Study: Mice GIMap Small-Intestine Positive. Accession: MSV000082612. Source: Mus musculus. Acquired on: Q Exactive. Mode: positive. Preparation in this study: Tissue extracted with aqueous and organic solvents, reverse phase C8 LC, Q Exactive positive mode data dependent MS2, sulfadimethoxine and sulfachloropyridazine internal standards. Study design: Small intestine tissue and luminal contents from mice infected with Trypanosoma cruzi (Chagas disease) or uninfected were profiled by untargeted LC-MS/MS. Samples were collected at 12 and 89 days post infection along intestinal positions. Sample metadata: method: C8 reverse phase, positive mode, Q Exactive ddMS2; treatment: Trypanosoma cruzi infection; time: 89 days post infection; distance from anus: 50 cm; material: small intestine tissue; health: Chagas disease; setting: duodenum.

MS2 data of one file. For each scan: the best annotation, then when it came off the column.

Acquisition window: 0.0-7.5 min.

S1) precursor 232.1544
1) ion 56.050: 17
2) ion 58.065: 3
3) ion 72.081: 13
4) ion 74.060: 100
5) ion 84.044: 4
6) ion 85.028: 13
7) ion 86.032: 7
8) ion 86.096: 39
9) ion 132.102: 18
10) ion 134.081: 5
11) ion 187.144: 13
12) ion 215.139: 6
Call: Composition C11H22NO4+; not identified further. Class: Carboxylic acids and derivatives. Estimated probability 1.00. Retention 53 s.
Assigned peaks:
  56.050 = C3H6N+ (C8H16O4 lost)
  72.081 = C4H10N+ (C7H12O4 lost)
  74.060 = C3H8NO+ (C8H14O3 lost)
  84.044 = C4H6NO+ (C7H16O3 lost)
  85.028 = C4H5O2+ (C7H17NO2 lost)
  86.096 = C5H12N+ (C6H10O4 lost)
  132.102 = C6H14NO2+ (C5H8O2 lost)
  134.081 = C5H12NO3+ (C6H10O lost)

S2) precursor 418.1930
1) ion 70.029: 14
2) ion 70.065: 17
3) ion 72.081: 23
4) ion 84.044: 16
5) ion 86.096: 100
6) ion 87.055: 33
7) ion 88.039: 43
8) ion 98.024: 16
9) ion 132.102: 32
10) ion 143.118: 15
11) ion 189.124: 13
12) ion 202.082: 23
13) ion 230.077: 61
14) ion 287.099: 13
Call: Likely formula C16H27N5O8 ([M+H]+, ion C16H28N5O8+). Class: Polypeptides. Estimated probability 0.99. Retention 97 s.
Assigned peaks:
  70.029 = C3H4NO+
  70.065 = C4H8N+
  72.081 = C4H10N+
  84.044 = C4H6NO+
  86.096 = C5H12N+
  87.055 = C3H7N2O+
  88.039 = C3H6NO2+
  98.024 = C4H4NO2+
  132.102 = C6H14NO2+
  143.118 = C7H15N2O+
  189.124 = C8H17N2O3+
  202.082 = C7H12N3O4+
  230.077 = C8H12N3O5+ (C8H16N2O3 lost)
  287.099 = C10H15N4O6+ (C6H13NO2 lost)
Candidates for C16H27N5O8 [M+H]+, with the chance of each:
  CC(C)CC(NC(=O)CNC(=O)C(CC(=O)O)NC(=O)C(N)CC(N)=O)C(=O)O (in silico): 15%
  CCC(C)C(NC(=O)CNC(=O)C(CC(=O)O)NC(=O)C(N)CC(N)=O)C(=O)O (in silico): 5%
  not listed: 80%

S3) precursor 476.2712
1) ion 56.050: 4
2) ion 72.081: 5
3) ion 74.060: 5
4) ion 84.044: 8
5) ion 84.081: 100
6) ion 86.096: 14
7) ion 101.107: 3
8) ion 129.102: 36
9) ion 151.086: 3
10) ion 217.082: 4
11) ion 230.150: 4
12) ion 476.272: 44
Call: Composition C20H38N5O8+; not identified further. Estimated probability 0.96. Retention 45 s.
Assigned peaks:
  56.050 = C3H6N+
  72.081 = C4H10N+
  74.060 = C3H8NO+
  84.044 = C4H6NO+
  84.081 = C5H10N+
  86.096 = C5H12N+
  129.102 = C6H13N2O+
  217.082 = C8H13N2O5+
  476.272 = precursor

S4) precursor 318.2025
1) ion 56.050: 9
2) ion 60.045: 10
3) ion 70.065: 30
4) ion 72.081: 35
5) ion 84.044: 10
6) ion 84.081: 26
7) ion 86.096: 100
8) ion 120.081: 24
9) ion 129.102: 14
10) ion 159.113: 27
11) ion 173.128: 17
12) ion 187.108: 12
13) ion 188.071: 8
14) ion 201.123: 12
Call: Likely formula C14H27N3O5 ([M+H]+, ion C14H28N3O5+). Class: Carboxylic acids and derivatives. Estimated probability 0.94. Retention 135 s.
Assigned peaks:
  56.050 = C3H6N+
  60.045 = C2H6NO+
  70.065 = C4H8N+
  72.081 = C4H10N+
  84.044 = C4H6NO+
  84.081 = C5H10N+
  86.096 = C5H12N+
  120.081 = C8H10N+ (C6H18N2O5 lost)
  129.102 = C6H13N2O+ (C8H15NO4 lost)
  159.113 = C7H15N2O2+ (C7H13NO3 lost)
  173.128 = C8H17N2O2+ (C6H11NO3 lost)
  187.108 = C8H15N2O3+ (C6H13NO2 lost)
  201.123 = C9H17N2O3+ (C5H11NO2 lost)

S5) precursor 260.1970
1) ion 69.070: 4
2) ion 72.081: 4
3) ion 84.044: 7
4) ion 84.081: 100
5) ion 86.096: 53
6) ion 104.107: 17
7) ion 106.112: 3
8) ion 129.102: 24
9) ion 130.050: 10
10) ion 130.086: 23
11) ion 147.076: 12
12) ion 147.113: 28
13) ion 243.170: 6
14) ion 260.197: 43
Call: [M+H]+ of C12H25N3O3: H-Lys-Leu-OH, CC(C)CC(NC(=O)C(N)CCCCN)C(=O)O, or an isomer much like it. Class: Carboxylic acids and derivatives. Estimated probability 0.91. Retention 24 s.
Assigned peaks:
  69.070 = C5H9+ (C7H17N3O3 lost)
  84.044 = C4H6NO+ (C8H20N2O2 lost)
  84.081 = C5H10N+ (C7H16N2O3 lost)
  86.096 = C5H12N+ (C7H14N2O3 lost)
  104.107 = C5H14NO+ (C7H12N2O2 lost)
  129.102 = C6H13N2O+ (C6H13NO2 lost)
  130.050 = C5H8NO3+ (C7H18N2 lost)
  130.086 = C6H12NO2+ (C6H14N2O lost)
  147.076 = C5H11N2O3+ (C7H15N lost)
  147.113 = C6H15N2O2+ (C6H11NO lost)
  243.170 = C12H23N2O3+ (NH3 lost)
  260.197 = precursor
Candidates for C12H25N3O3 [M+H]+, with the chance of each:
  H-Lys-Leu-OH, CC(C)CC(NC(=O)C(N)CCCCN)C(=O)O: 47%
  Lysyl-Isoleucine, CCC(C)C(NC(=O)C(N)CCCCN)C(=O)O: 4%
  not listed: 49%

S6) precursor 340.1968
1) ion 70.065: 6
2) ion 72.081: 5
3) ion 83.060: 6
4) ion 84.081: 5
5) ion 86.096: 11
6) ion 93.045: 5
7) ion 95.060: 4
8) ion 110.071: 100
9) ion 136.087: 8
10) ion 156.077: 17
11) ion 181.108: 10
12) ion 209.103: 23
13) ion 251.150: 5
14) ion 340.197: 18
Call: Likely formula C15H25N5O4 ([M+H]+, ion C15H26N5O4+). Class: Polypeptides. Estimated probability 0.96. Retention 41 s.
Assigned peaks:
  70.065 = C4H8N+
  72.081 = C4H10N+
  83.060 = C4H7N2+
  84.081 = C5H10N+
  86.096 = C5H12N+
  93.045 = C5H5N2+
  95.060 = C5H7N2+
  110.071 = C5H8N3+
  136.087 = C7H10N3+
  156.077 = C6H10N3O2+ (C9H16N2O2 lost)
  181.108 = C8H13N4O+ (C7H13NO3 lost)
  209.103 = C9H13N4O2+ (C6H13NO2 lost)
  251.150 = C12H19N4O2+ (C3H7NO2 lost)
  340.197 = precursor
Candidates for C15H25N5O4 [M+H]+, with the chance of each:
  CCC(C)C(N)C(=O)NC(Cc1cnc[nH]1)C(=O)NC(C)C(=O)O: 46%
  CC(C)CC(N)C(=O)NC(Cc1cnc[nH]1)C(=O)NC(C)C(=O)O: 4%
  not listed: 50%

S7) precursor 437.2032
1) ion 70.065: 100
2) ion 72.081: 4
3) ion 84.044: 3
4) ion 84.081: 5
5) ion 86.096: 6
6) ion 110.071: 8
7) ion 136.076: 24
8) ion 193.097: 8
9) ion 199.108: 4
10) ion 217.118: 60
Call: Likely formula C20H28N4O7 ([M+H]+, ion C20H29N4O7+). Class: Polypeptides. Estimated probability 0.98. Retention 119 s.
Assigned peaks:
  70.065 = C4H8N+
  84.081 = C5H10N+
  86.096 = C5H12N+
  110.071 = C5H8N3+
  136.076 = C8H10NO+
  193.097 = C10H13N2O2+
  199.108 = C9H15N2O3+
  217.118 = C9H17N2O4+
Candidates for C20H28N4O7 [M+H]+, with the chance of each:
  CC(O)C(NC(=O)C1CCCN1C(=O)C(Cc1ccc(O)cc1)NC(=O)CN)C(=O)O (in silico): 19%
  not listed: 81%

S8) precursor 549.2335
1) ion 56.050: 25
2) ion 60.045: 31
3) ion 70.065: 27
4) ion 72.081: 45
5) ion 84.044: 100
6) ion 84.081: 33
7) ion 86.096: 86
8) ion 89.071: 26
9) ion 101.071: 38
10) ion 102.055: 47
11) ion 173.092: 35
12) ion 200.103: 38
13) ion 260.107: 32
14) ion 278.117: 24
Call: Likely formula C21H36N6O9S ([M+H]+, ion C21H37N6O9S+). Estimated probability 0.99. Retention 79 s.
Assigned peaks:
  56.050 = C3H6N+
  60.045 = C2H6NO+
  70.065 = C4H8N+
  72.081 = C4H10N+
  84.044 = C4H6NO+
  84.081 = C5H10N+
  86.096 = C5H12N+
  89.071 = C3H9N2O+
  101.071 = C4H9N2O+
  102.055 = C4H8NO2+
  173.092 = C7H13N2O3+
  200.103 = C8H14N3O3+

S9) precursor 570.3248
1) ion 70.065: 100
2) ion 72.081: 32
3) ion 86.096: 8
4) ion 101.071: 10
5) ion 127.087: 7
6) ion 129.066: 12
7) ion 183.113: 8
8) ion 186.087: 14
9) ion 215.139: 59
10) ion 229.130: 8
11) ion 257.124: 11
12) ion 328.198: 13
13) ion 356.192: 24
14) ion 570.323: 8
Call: Likely formula C25H43N7O8 ([M+H]+, ion C25H44N7O8+). Class: Polypeptides. Estimated probability 0.93. Retention 130 s.
Assigned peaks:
  70.065 = C4H8N+
  72.081 = C4H10N+
  86.096 = C5H12N+
  101.071 = C4H9N2O+
  127.087 = C6H11N2O+
  129.066 = C5H9N2O2+
  183.113 = C9H15N2O2+
  186.087 = C7H12N3O3+
  215.139 = C10H19N2O3+
  229.130 = C9H17N4O3+
  257.124 = C10H17N4O4+
  356.192 = C15H26N5O5+
  570.323 = precursor
Candidates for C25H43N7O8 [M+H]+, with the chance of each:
  CC(N)C(=O)NCC(=O)NCC(=O)NC(C)C(=O)NC(C(=O)N1CCCC1C(=O)NC(C(=O)O)C(C)C)C(C)C (in silico): 7%
  CC(NC(=O)CN)C(=O)NCC(=O)NC(C)C(=O)NC(C(=O)N1CCCC1C(=O)NC(C(=O)O)C(C)C)C(C)C (in silico): 3%
  not listed: 90%

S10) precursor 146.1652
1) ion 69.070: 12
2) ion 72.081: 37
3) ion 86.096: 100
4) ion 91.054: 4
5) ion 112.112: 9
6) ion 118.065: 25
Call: Likely formula C7H19N3 ([M+H]+, ion C7H20N3+). Class: Organonitrogen compounds. Estimated probability 1.00. Retention 67 s.
Assigned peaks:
  69.070 = C5H9+ (C2H11N3 lost)
  72.081 = C4H10N+ (C3H10N2 lost)
  86.096 = C5H12N+ (C2H8N2 lost)

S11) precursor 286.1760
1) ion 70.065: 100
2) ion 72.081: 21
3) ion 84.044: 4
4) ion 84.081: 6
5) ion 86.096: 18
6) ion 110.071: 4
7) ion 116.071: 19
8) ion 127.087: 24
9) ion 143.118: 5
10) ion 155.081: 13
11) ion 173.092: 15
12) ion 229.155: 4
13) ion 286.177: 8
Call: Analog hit: diprotin A | CCC(C)C(N)C(=O)N1CCCC1C(=O)NC(C(=O)O)C(C)CC | [M+H]+ | delta -56.0626 | -C4H8. So [M+H]+ of C13H23N3O4. The scaffold is a hypothesis. Retention 96 s.
Assigned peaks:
  70.065 = C4H8N+
  72.081 = C4H10N+
  84.044 = C4H6NO+
  84.081 = C5H10N+
  86.096 = C5H12N+
  116.071 = C5H10NO2+ (C8H14N2O2 lost)
  127.087 = C6H11N2O+ (C7H13NO3 lost)
  155.081 = C7H11N2O2+ (C6H13NO2 lost)
  173.092 = C7H13N2O3+ (C6H11NO lost)
  229.155 = C11H21N2O3+ (C2H3NO lost)
  286.177 = precursor

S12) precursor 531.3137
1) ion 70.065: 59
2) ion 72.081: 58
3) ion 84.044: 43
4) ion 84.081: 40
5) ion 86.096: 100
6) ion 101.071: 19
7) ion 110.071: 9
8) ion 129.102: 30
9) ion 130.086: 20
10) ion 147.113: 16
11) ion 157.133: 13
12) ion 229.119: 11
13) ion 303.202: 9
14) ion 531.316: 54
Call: Likely formula C23H42N6O8 ([M+H]+, ion C23H43N6O8+). Class: Polypeptides. Estimated probability 0.96. Retention 71 s.
Assigned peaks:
  70.065 = C4H8N+
  72.081 = C4H10N+
  84.044 = C4H6NO+
  84.081 = C5H10N+
  86.096 = C5H12N+
  101.071 = C4H9N2O+
  110.071 = C5H8N3+
  129.102 = C6H13N2O+
  130.086 = C6H12NO2+
  147.113 = C6H15N2O2+
  157.133 = C8H17N2O+
  229.119 = C10H17N2O4+
  303.202 = C13H27N4O4+
  531.316 = precursor

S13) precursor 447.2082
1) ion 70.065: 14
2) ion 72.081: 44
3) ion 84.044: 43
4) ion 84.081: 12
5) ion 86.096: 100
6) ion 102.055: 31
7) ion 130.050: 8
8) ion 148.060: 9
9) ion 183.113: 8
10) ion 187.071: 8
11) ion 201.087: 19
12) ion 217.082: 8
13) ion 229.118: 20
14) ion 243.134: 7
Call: Likely formula C18H30N4O9 ([M+H]+, ion C18H31N4O9+). Class: Polypeptides. Estimated probability 0.91. Retention 55 s.
Assigned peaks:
  70.065 = C4H8N+
  72.081 = C4H10N+
  84.044 = C4H6NO+
  84.081 = C5H10N+
  86.096 = C5H12N+
  102.055 = C4H8NO2+
  130.050 = C5H8NO3+
  148.060 = C5H10NO4+
  183.113 = C9H15N2O2+
  187.071 = C7H11N2O4+
  201.087 = C8H13N2O4+
  217.082 = C8H13N2O5+
  229.118 = C10H17N2O4+
  243.134 = C11H19N2O4+

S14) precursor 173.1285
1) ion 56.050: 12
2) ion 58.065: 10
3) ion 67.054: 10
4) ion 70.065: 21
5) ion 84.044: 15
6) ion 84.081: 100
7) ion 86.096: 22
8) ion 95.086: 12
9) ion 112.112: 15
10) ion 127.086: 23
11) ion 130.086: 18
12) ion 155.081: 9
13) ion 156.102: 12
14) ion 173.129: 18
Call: Composition C8H17N2O2+; not identified further. Estimated probability 0.99. Retention 9 s.
Assigned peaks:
  56.050 = C3H6N+ (C5H11NO2 lost)
  58.065 = C3H8N+ (C5H9NO2 lost)
  67.054 = C5H7+ (C3H10N2O2 lost)
  70.065 = C4H8N+ (C4H9NO2 lost)
  84.044 = C4H6NO+ (C4H11NO lost)
  84.081 = C5H10N+ (C3H7NO2 lost)
  86.096 = C5H12N+ (C3H5NO2 lost)
  95.086 = C7H11+ (CH6N2O2 lost)
  112.112 = C7H14N+ (CH3NO2 lost)
  127.086 = C6H11N2O+ (C2H6O lost)
  130.086 = C6H12NO2+ (C2H5N lost)
  156.102 = C8H14NO2+ (NH3 lost)
  173.129 = precursor
Candidates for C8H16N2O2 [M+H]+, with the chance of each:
  CC(=O)C(=O)NCCCCCN (in silico): 11%
  CCC(=O)C(=O)NCCCCN (in silico): 3%
  4,8-diaminooctane-2,3-dione, CC(=O)C(=O)C(N)CCCCN: 3%
  not listed: 83%

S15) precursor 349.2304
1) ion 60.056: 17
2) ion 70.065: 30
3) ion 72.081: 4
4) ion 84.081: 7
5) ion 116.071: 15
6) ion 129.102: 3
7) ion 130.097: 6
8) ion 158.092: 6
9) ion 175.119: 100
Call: Composition C12H29N8O4+; not identified further. Class: Carboxylic acids and derivatives. Estimated probability 0.99. Retention 18 s.
Assigned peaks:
  70.065 = C4H8N+
  72.081 = C4H10N+
  84.081 = C5H10N+
  116.071 = C5H10NO2+
  130.097 = C5H12N3O+
  158.092 = C6H12N3O2+ (C6H17N5O2 lost)
  175.119 = C6H15N4O2+ (C6H14N4O2 lost)

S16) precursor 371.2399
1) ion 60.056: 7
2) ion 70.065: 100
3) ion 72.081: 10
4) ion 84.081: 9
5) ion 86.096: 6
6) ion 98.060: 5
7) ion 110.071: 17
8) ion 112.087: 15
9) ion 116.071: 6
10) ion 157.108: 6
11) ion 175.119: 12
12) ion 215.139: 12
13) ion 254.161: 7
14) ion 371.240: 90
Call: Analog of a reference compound (CCC(C)C(N)C(=O)N1CCCC1C(=O)NC(CCCN=C(N)N)C(=O)O); mass difference -14.0157, -CH2. That gives C16H30N6O4 ([M+H]+). The scaffold is a hypothesis. Retention 28 s.
Assigned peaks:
  70.065 = C4H8N+
  72.081 = C4H10N+
  84.081 = C5H10N+
  86.096 = C5H12N+
  98.060 = C5H8NO+
  110.071 = C5H8N3+
  112.087 = C5H10N3+
  116.071 = C5H10NO2+
  157.108 = C6H13N4O+
  175.119 = C6H15N4O2+ (C10H16N2O2 lost)
  215.139 = C10H19N2O3+ (C6H12N4O lost)
  254.161 = C11H20N5O2+ (C5H11NO2 lost)
  371.240 = precursor

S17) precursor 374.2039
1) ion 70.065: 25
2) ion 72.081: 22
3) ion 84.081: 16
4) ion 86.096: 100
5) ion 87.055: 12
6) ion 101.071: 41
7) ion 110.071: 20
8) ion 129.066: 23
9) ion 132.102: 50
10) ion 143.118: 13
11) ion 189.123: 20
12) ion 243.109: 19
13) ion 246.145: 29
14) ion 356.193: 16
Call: Likely formula C15H27N5O6 ([M+H]+, ion C15H28N5O6+). Class: Polypeptides. Estimated probability 0.98. Retention 117 s.
Assigned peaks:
  70.065 = C4H8N+
  72.081 = C4H10N+
  84.081 = C5H10N+
  86.096 = C5H12N+
  87.055 = C3H7N2O+
  101.071 = C4H9N2O+
  110.071 = C5H8N3+
  129.066 = C5H9N2O2+
  132.102 = C6H14NO2+
  143.118 = C7H15N2O+
  189.123 = C8H17N2O3+ (C7H11N3O3 lost)
  243.109 = C9H15N4O4+ (C6H13NO2 lost)
  246.145 = C10H20N3O4+ (C5H8N2O2 lost)
  356.193 = C15H26N5O5+ (H2O lost)

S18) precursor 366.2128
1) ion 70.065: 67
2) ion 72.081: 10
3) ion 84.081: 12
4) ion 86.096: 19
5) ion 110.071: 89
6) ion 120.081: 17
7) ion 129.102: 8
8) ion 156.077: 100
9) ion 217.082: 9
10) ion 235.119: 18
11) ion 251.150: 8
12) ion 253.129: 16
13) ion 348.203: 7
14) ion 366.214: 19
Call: Likely formula C17H27N5O4 ([M+H]+, ion C17H28N5O4+). Estimated probability 0.97. Retention 38 s.
Assigned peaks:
  70.065 = C4H8N+
  72.081 = C4H10N+
  84.081 = C5H10N+
  86.096 = C5H12N+
  110.071 = C5H8N3+
  120.081 = C8H10N+
  129.102 = C6H13N2O+
  156.077 = C6H10N3O2+
  235.119 = C11H15N4O2+ (C6H13NO2 lost)
  251.150 = C12H19N4O2+ (C5H9NO2 lost)
  253.129 = C11H17N4O3+ (C6H11NO lost)
  348.203 = C17H26N5O3+ (H2O lost)
  366.214 = precursor
Candidates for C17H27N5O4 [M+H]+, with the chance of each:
  CC(C)CC(N)C(=O)N1CCCC1C(=O)NC(Cc1cnc[nH]1)C(=O)O: 49%
  CCC(C)C(N)C(=O)N1CCCC1C(=O)NC(Cc1cnc[nH]1)C(=O)O: 6%
  not listed: 45%

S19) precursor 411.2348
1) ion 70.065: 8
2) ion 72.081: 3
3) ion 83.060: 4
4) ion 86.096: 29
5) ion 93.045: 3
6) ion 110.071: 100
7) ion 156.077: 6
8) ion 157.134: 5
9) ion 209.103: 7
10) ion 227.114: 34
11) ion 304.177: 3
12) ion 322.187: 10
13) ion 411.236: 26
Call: Likely formula C18H30N6O5 ([M+H]+, ion C18H31N6O5+). Class: Polypeptides. Estimated probability 0.98. Retention 38 s.
Assigned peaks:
  70.065 = C4H8N+
  83.060 = C4H7N2+
  86.096 = C5H12N+
  110.071 = C5H8N3+
  156.077 = C6H10N3O2+
  157.134 = C8H17N2O+
  209.103 = C9H13N4O2+
  227.114 = C9H15N4O3+ (C9H16N2O2 lost)
  322.187 = C15H24N5O3+ (C3H7NO2 lost)
  411.236 = precursor
Candidates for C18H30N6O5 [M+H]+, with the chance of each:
  CCC(C)C(NC(=O)C(C)N)C(=O)NC(Cc1cnc[nH]1)C(=O)NC(C)C(=O)O (in silico): 8%
  CC(C)CC(NC(=O)C(C)N)C(=O)NC(Cc1cnc[nH]1)C(=O)NC(C)C(=O)O (in silico): 5%
  not listed: 87%

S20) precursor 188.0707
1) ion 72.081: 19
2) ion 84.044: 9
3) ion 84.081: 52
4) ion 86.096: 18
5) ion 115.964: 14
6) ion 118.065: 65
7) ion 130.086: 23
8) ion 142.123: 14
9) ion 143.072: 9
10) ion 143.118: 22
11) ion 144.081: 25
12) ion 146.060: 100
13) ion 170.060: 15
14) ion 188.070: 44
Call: Composition C11H10NO2+; not identified further. Estimated probability 1.00. Retention 7 s.
Assigned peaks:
  84.044 = C4H6NO+ (C7H4O lost)
  118.065 = C8H8N+ (C3H2O2 lost)
  144.081 = C10H10N+ (CO2 lost)
  146.060 = C9H8NO+ (C2H2O lost)
  170.060 = C11H8NO+ (H2O lost)
  188.070 = precursor

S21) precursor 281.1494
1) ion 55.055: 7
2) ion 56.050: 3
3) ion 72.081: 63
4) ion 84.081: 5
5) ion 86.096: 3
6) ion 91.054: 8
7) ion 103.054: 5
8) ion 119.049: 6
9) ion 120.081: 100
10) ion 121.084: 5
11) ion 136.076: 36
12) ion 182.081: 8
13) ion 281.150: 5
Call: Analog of Valylphenylalanine (CC(C)C(N)C(=O)NC(Cc1ccccc1)C(=O)O); mass difference +15.9949, +O. Likely C14H20N2O4, observed as [M+H]+. Most simply an extra oxygen (hydroxylated or oxidized form), position undetermined. The formula is firmer than the structure. Retention 41 s.
Assigned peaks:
  72.081 = C4H10N+
  91.054 = C7H7+ (C7H14N2O4 lost)
  103.054 = C8H7+ (C6H14N2O4 lost)
  119.049 = C8H7O+ (C6H14N2O3 lost)
  120.081 = C8H10N+ (C6H11NO4 lost)
  136.076 = C8H10NO+ (C6H11NO3 lost)
  182.081 = C9H12NO3+ (C5H9NO lost)
  281.150 = precursor

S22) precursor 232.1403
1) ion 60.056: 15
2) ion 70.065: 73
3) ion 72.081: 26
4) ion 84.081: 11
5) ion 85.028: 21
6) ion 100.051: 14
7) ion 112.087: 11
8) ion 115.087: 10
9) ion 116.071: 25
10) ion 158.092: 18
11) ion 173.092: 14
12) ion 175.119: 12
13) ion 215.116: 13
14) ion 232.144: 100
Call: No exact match. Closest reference: 2-(2-amino-5-carbamimidamidopentanamido)-3-methylpentanoic acid, CCC(C)C(NC(=O)C(N)CCCN=C(N)N)C(=O)O ([M+H]+ 288.2030), shifted by -56.0626 (-C4H8). Likely C8H17N5O3, observed as [M+H]+. The link is tentative. Retention 18 s.
Assigned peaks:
  70.065 = C4H8N+ (C4H10N4O3 lost)
  72.081 = C4H10N+ (C4H8N4O3 lost)
  84.081 = C5H10N+ (C3H8N4O3 lost)
  100.051 = C3H6N3O+ (C5H12N2O2 lost)
  112.087 = C5H10N3+ (C3H8N2O3 lost)
  115.087 = C5H11N2O+ (C3H7N3O2 lost)
  116.071 = C5H10NO2+ (C3H8N4O lost)
  158.092 = C6H12N3O2+ (C2H6N2O lost)
  173.092 = C7H13N2O3+ (CH5N3 lost)
  175.119 = C6H15N4O2+ (C2H3NO lost)

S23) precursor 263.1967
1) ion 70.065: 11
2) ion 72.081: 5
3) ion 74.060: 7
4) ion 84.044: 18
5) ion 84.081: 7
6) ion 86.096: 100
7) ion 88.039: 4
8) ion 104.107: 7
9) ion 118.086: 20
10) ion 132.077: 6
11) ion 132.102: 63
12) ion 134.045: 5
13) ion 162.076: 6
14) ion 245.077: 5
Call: Composition C12H27N2O4+; not identified further. Class: Carboxylic acids and derivatives. Estimated probability 1.00. Retention 26 s.
Assigned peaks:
  70.065 = C4H8N+ (C8H19NO4 lost)
  72.081 = C4H10N+ (C8H17NO4 lost)
  74.060 = C3H8NO+ (C9H19NO3 lost)
  84.044 = C4H6NO+ (C8H21NO3 lost)
  84.081 = C5H10N+ (C7H17NO4 lost)
  86.096 = C5H12N+ (C7H15NO4 lost)
  88.039 = C3H6NO2+ (C9H21NO2 lost)
  104.107 = C5H14NO+ (C7H13NO3 lost)
  118.086 = C5H12NO2+ (C7H15NO2 lost)
  132.102 = C6H14NO2+ (C6H13NO2 lost)
  134.045 = C4H8NO4+ (C8H19N lost)
  162.076 = C6H12NO4+ (C6H15N lost)

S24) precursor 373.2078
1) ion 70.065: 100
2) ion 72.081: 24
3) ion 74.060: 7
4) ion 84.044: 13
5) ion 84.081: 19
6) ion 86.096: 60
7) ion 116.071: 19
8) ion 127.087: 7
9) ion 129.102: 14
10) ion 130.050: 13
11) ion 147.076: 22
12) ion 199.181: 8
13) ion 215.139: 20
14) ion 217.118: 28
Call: Formula only (level 4): C16H28N4O6, [M+H]+. Retention 96 s.
Assigned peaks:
  70.065 = C4H8N+
  72.081 = C4H10N+
  74.060 = C3H8NO+
  84.044 = C4H6NO+
  84.081 = C5H10N+
  86.096 = C5H12N+
  116.071 = C5H10NO2+
  127.087 = C6H11N2O+
  129.102 = C6H13N2O+
  130.050 = C5H8NO3+
  147.076 = C5H11N2O3+
  199.181 = C11H23N2O+ (C5H6N2O5 lost)
  215.139 = C10H19N2O3+ (C6H10N2O3 lost)
  217.118 = C9H17N2O4+ (C7H12N2O2 lost)

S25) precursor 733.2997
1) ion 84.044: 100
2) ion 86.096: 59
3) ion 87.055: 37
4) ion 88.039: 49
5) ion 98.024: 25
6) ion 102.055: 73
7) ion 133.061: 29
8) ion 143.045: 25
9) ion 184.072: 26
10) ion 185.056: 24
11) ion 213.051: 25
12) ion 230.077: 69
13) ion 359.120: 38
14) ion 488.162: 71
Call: Likely formula C28H44N8O15 ([M+H]+, ion C28H45N8O15+). Class: Polypeptides. Estimated probability 0.93. Retention 97 s.
Assigned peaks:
  84.044 = C4H6NO+
  86.096 = C5H12N+
  87.055 = C3H7N2O+
  88.039 = C3H6NO2+
  98.024 = C4H4NO2+
  102.055 = C4H8NO2+
  133.061 = C4H9N2O3+
  143.045 = C5H7N2O3+
  184.072 = C7H10N3O3+
  185.056 = C7H9N2O4+
  213.051 = C8H9N2O5+
  230.077 = C8H12N3O5+
  359.120 = C13H19N4O8+

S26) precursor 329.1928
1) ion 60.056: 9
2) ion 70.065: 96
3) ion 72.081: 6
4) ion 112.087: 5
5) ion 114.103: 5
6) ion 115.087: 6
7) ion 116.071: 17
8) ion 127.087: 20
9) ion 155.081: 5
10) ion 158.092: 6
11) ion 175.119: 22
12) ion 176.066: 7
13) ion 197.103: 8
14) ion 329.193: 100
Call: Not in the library, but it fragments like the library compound (CCC(C)C(N)C(=O)N1CCCC1C(=O)NC(CCCN=C(N)N)C(=O)O) offset by -56.0626 = -C4H8. Formula C13H24N6O4, [M+H]+. Treat the relationship as a lead only. Retention 19 s.
Assigned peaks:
  70.065 = C4H8N+
  72.081 = C4H10N+
  112.087 = C5H10N3+
  114.103 = C5H12N3+
  115.087 = C5H11N2O+
  116.071 = C5H10NO2+
  127.087 = C6H11N2O+
  155.081 = C7H11N2O2+ (C6H14N4O2 lost)
  158.092 = C6H12N3O2+ (C7H13N3O2 lost)
  175.119 = C6H15N4O2+ (C7H10N2O2 lost)
  329.193 = precursor

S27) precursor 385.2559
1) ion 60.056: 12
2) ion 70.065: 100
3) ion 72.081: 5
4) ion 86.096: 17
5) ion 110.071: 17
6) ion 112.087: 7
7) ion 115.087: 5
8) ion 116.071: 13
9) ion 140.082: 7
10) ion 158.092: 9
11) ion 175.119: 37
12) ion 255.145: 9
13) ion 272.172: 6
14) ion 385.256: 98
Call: Level 2: C17H32N6O4 | [M+H]+ | CCC(C)C(N)C(=O)N1CCCC1C(=O)NC(CCCN=C(N)N)C(=O)O Regioisomers cannot be ruled out by MS2. Retention 37 s.
Assigned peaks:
  70.065 = C4H8N+
  72.081 = C4H10N+
  86.096 = C5H12N+
  110.071 = C5H8N3+
  112.087 = C5H10N3+
  115.087 = C5H11N2O+
  116.071 = C5H10NO2+
  140.082 = C6H10N3O+
  158.092 = C6H12N3O2+
  175.119 = C6H15N4O2+
  255.145 = C11H19N4O3+ (C6H14N2O lost)
  272.172 = C11H22N5O3+ (C6H11NO lost)
  385.256 = precursor

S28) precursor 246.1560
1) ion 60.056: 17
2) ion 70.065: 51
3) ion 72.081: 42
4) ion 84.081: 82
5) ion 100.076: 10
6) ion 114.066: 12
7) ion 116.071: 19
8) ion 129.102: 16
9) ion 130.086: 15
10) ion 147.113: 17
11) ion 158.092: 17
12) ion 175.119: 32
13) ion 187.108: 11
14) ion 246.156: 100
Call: Likely formula C9H19N5O3 ([M+H]+, ion C9H20N5O3+). Class: Carboxylic acids and derivatives. Estimated probability 0.96. Retention 16 s.
Assigned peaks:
  70.065 = C4H8N+ (C5H12N4O3 lost)
  72.081 = C4H10N+ (C5H10N4O3 lost)
  84.081 = C5H10N+ (C4H10N4O3 lost)
  100.076 = C5H10NO+ (C4H10N4O2 lost)
  114.066 = C4H8N3O+ (C5H12N2O2 lost)
  116.071 = C5H10NO2+ (C4H10N4O lost)
  129.102 = C6H13N2O+ (C3H7N3O2 lost)
  130.086 = C6H12NO2+ (C3H8N4O lost)
  147.113 = C6H15N2O2+ (C3H5N3O lost)
  158.092 = C6H12N3O2+ (C3H8N2O lost)
  175.119 = C6H15N4O2+ (C3H5NO lost)
  187.108 = C8H15N2O3+ (CH5N3 lost)
  246.156 = precursor
Candidates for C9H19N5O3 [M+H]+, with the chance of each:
  alanylarginine, CC(N)C(=O)NC(CCCN=C(N)N)C(=O)O: 22%
  Arginylalanine, CC(NC(=O)C(N)CCCNC(=N)N)C(=O)O: 13%
  not listed: 65%

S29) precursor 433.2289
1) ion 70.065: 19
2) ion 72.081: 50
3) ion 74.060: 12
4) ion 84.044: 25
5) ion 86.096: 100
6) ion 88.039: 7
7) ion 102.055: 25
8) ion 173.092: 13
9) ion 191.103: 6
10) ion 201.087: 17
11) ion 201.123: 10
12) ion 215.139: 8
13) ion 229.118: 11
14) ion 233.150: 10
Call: Likely formula C18H32N4O8 ([M+H]+, ion C18H33N4O8+). Estimated probability 0.94. Retention 69 s.
Assigned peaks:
  70.065 = C4H8N+
  72.081 = C4H10N+
  74.060 = C3H8NO+
  84.044 = C4H6NO+
  86.096 = C5H12N+
  88.039 = C3H6NO2+
  102.055 = C4H8NO2+
  173.092 = C7H13N2O3+
  191.103 = C7H15N2O4+
  201.087 = C8H13N2O4+
  201.123 = C9H17N2O3+
  215.139 = C10H19N2O3+
  229.118 = C10H17N2O4+
  233.150 = C10H21N2O4+
